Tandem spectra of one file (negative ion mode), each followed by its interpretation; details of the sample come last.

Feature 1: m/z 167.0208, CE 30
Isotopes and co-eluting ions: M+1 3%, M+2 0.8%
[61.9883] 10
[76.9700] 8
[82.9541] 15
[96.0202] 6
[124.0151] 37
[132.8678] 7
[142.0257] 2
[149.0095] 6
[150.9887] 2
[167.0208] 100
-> The ion is C5H3N4O3-. Estimated probability 0.96. Retention time: 47 s.
Assigned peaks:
  96.0202: C3H2N3O- (loss of C2HNO2)
  124.0151: C4H2N3O2- (loss of HNCO)
  167.0208: C5H3N4O3- precursor

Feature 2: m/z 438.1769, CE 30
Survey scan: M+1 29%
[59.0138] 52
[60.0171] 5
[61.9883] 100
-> Formula only (level 4): ion C21H28NO9-; adduct uncertain. Retention time: 62 s.
Assigned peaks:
  59.0138: C2H3O2-

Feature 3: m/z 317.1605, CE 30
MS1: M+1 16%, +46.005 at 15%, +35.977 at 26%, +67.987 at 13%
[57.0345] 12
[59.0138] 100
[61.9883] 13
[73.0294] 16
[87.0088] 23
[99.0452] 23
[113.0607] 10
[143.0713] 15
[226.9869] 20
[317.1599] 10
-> The ion is C15H25O7-. Estimated probability 0.97. Retention time: 729 s.
Assigned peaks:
  57.0345: C3H5O-
  59.0138: C2H3O2-
  73.0294: C3H5O2-
  87.0088: C3H3O3-
  99.0452: C5H7O2-
  113.0607: C6H9O2-
  143.0713: C7H11O3-
  317.1599: C15H25O7- precursor

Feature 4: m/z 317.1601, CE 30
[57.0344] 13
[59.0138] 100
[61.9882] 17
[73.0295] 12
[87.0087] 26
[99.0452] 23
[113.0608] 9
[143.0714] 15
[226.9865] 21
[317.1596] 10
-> The ion is C15H25O7-. Estimated probability 0.97. Retention time: 758 s.
Assigned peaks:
  57.0344: C3H5O-
  59.0138: C2H3O2-
  73.0295: C3H5O2-
  87.0087: C3H3O3-
  99.0452: C5H7O2-
  113.0608: C6H9O2-
  143.0714: C7H11O3-
  317.1596: C15H25O7- precursor

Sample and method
Acquired on: Thermo Q Exactive Orbitrap
Study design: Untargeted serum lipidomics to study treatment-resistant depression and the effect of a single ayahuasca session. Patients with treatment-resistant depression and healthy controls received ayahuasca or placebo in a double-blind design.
Run type: pooled QC
Sample: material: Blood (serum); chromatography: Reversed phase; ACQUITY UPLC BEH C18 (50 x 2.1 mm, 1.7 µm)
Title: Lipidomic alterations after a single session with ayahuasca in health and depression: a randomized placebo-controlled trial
